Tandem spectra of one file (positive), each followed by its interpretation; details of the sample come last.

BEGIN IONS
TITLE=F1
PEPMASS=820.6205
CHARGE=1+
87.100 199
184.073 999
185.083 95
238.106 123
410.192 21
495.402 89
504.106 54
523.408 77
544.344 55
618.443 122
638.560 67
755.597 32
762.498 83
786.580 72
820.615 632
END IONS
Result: [M+H]+ of PC O-40:6, C48H86NO7P (rule-based lipid annotation). RT = 775 s.
Peak formulas, by exact mass: 618.443: C37H63O5P+•; 638.560: C39H77NO3P+; 786.580: C47H81NO6P+; 820.615: C48H87NO7P+ (precursor)

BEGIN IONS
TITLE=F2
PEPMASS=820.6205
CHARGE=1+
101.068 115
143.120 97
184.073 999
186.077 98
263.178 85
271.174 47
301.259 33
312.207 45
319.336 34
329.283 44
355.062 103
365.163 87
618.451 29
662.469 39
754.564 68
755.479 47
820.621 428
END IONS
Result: Level 3: PC O-40:6 | C48H86NO7P | [M+H]+. RT = 778 s.
Peak formulas, by exact mass: 263.178: C13H28O3P+; 329.283: C23H37O+; 820.621: C48H87NO7P+ (precursor)

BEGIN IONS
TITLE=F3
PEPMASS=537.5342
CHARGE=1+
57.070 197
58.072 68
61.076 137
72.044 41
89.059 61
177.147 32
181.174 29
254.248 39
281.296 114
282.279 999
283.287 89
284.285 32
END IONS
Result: The ion is C34H69N2O2+. (p = 1.00). RT = 758 s.
Peak formulas, by exact mass: 57.070: C4H9+; 61.076: C2H9N2+; 72.044: C3H6NO+; 281.296: C18H37N2+; 282.279: C18H36NO+

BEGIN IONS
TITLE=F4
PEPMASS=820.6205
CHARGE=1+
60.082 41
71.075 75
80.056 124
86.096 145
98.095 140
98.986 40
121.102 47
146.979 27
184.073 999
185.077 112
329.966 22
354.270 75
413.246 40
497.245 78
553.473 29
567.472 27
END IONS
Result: [M+H]+ of PC O-40:6, C48H86NO7P. (p = 1.00). RT = 776 s.
Peak formulas, by exact mass: 60.082: C3H10N+; 86.096: C5H12N+; 98.095: C6H12N+; 121.102: C9H13+

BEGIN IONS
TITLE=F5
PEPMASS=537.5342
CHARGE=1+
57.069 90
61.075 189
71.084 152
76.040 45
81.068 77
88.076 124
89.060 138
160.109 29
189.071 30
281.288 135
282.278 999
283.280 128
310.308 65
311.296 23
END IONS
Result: Ion C34H69N2O2+, likely [M+H]+ of C34H68N2O2; structure open. (p = 0.96). RT = 773 s.
Structure candidates for C34H68N2O2 [M+H]+, most likely first: 0.50 N-[2-(hexadecanoylamino)ethyl]hexadecanamide, CCCCCCCCCCCCCCCC(=O)NCCNC(=O)CCCCCCCCCCCCCCC; 0.50 something else
Peak formulas, by exact mass: 57.069: C4H9+; 76.040: C2H6NO2+; 88.076: C4H10NO+; 282.278: C18H36NO+

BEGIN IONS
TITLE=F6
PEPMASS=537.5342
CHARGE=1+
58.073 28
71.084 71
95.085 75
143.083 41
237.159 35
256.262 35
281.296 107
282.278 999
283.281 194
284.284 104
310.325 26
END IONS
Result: The ion is C34H69N2O2+. (p = 1.00). RT = 769 s.
Peak formulas, by exact mass: 95.085: C7H11+; 281.296: C18H37N2+; 282.278: C18H36NO+

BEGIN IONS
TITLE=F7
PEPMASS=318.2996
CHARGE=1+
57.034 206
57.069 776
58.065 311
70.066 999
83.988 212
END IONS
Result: The ion is C18H40NO3+. Likely class: Fatty Acyls. (p = 1.00). RT = 774 s.
Peak formulas, by exact mass: 57.034: C3H5O+; 57.069: C4H9+

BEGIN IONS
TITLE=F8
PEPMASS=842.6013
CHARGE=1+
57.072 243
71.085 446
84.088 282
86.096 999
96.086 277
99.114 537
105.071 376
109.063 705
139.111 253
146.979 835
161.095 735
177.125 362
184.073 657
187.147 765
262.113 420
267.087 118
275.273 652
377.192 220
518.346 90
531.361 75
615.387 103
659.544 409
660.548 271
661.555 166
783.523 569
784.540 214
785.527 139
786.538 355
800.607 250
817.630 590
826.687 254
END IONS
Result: [M+Na]+ of PC O-40:6, C48H86NO7P. This ion alone may not settle the call. (p = 0.93). RT = 778 s.
Peak formulas, by exact mass: 71.085: C5H11+; 86.096: C5H12N+; 139.111: C9H15O+; 161.095: C11H13O+; 177.125: C10H18NaO+; 275.273: C20H35+; 531.361: C32H52O4P+; 784.540: C45H78NaO7P+•; 786.538: C44H78NNaO7P+; 800.607: C47H86NaO6P+•

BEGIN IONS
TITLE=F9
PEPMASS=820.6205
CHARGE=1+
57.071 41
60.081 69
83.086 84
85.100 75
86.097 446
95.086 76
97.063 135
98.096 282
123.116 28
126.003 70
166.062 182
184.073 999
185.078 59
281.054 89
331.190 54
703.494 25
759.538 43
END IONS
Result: ether phosphatidylcholine; PC O-40:6; C48H86NO7P; [M+H]+. RT = 772 s.
Peak formulas, by exact mass: 60.081: C3H10N+; 83.086: C6H11+; 85.100: C6H13+; 86.097: C5H12N+; 95.086: C7H11+; 98.096: C6H12N+; 166.062: C5H13NO3P+; 331.190: C20H27O4+

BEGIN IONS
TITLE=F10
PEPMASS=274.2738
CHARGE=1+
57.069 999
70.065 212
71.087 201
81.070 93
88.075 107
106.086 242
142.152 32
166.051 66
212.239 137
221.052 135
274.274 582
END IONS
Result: The ion is C16H36NO2+. (p = 0.99). RT = 774 s.
Peak formulas, by exact mass: 57.069: C4H9+; 81.070: C6H9+; 274.274: C16H36NO2+ (precursor)

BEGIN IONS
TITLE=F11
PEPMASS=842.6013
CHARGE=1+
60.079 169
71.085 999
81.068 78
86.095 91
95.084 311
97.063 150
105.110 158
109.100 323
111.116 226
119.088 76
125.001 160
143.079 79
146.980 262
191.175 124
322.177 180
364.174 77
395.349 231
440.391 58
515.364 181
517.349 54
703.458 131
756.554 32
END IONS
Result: [M+Na]+ of PC O-40:6, C48H86NO7P. This ion alone may not settle the call. (p = 0.93). RT = 778 s.
Peak formulas, by exact mass: 71.085: C5H11+; 86.095: C5H12N+; 97.063: C4H10NaO+; 111.116: C8H15+; 395.349: C23H48NaO3+; 703.458: C38H67NNaO7P+•

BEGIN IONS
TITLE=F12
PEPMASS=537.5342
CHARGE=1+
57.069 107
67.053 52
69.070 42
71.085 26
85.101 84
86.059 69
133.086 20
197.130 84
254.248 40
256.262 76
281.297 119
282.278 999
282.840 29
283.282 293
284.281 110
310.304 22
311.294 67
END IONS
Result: Ion C34H69N2O2+, likely [M+H]+ of C34H68N2O2; structure open. (p = 0.95). RT = 768 s.
Structure candidates for C34H68N2O2 [M+H]+, most likely first: 0.50 N-[2-(hexadecanoylamino)ethyl]hexadecanamide, CCCCCCCCCCCCCCCC(=O)NCCNC(=O)CCCCCCCCCCCCCCC; 0.50 something else
Peak formulas, by exact mass: 57.069: C4H9+; 69.070: C5H9+; 85.101: C6H13+; 86.059: C4H8NO+; 254.248: C16H32NO+; 282.278: C18H36NO+; 311.294: C20H39O2+

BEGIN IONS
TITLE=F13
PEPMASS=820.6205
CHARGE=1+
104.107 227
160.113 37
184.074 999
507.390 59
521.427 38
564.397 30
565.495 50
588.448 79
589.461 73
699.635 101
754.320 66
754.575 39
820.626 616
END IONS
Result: Lipid: PC O-40:6 (C48H86NO7P, [M+H]+). Sum composition; the individual chains are not resolved. RT = 772 s.
Peak formulas, by exact mass: 104.107: C5H14NO+; 820.626: C48H87NO7P+ (precursor)

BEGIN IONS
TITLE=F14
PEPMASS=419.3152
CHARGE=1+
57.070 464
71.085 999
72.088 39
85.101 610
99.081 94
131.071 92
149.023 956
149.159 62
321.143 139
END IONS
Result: Level 4: C26H42O4 | [M+H]+. RT = 781 s.
Peak formulas, by exact mass: 57.070: C4H9+; 71.085: C5H11+; 85.101: C6H13+; 99.081: C6H11O+; 131.071: C6H11O3+; 149.023: C8H5O3+

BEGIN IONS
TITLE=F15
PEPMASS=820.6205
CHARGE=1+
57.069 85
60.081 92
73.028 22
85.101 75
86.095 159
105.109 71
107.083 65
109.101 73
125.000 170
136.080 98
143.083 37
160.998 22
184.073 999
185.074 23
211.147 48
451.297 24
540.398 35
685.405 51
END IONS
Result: Level 3: PC O-40:6 | C48H86NO7P | [M+H]+. RT = 779 s.
Peak formulas, by exact mass: 60.081: C3H10N+; 85.101: C6H13+; 109.101: C8H13+; 125.000: C2H6O4P+; 211.147: C9H24O3P+

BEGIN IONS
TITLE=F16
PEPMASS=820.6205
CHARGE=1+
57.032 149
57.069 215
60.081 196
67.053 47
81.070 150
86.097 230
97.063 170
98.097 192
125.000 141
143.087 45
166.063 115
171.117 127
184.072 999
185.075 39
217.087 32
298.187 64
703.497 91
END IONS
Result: Lipid: PC O-40:6 (C48H86NO7P, [M+H]+). Sum composition; the individual chains are not resolved. RT = 763 s.
Peak formulas, by exact mass: 57.069: C4H9+; 60.081: C3H10N+; 67.053: C5H7+; 81.070: C6H9+; 86.097: C5H12N+; 98.097: C6H12N+; 125.000: C2H6O4P+; 166.063: C5H13NO3P+; 171.117: C13H15+

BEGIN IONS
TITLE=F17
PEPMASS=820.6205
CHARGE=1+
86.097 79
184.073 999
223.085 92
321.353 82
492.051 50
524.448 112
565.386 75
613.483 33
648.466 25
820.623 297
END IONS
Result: [M+H]+ of PC O-40:6, C48H86NO7P (rule-based lipid annotation). Sum composition; the individual chains are not resolved. RT = 762 s.
Peak formulas, by exact mass: 86.097: C5H12N+; 321.353: C23H45+; 524.448: C35H58NO2+; 820.623: C48H87NO7P+ (precursor)

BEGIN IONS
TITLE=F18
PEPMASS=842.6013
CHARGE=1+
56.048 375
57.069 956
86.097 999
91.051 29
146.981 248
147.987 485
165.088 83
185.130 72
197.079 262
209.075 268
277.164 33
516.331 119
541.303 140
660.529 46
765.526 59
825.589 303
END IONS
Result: [M+Na]+ of PC O-40:6, C48H86NO7P. This ion alone may not settle the call. (p = 0.93). RT = 775 s.
Peak formulas, by exact mass: 57.069: C4H9+; 86.097: C5H12N+; 146.981: C2H5NaO4P+; 165.088: C8H14NaO2+; 197.079: C8H14NaO4+; 541.303: C30H47NaO5P+

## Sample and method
Source: Tunicata
MS platform: 6545 Q-TOF LC/MS
Preparation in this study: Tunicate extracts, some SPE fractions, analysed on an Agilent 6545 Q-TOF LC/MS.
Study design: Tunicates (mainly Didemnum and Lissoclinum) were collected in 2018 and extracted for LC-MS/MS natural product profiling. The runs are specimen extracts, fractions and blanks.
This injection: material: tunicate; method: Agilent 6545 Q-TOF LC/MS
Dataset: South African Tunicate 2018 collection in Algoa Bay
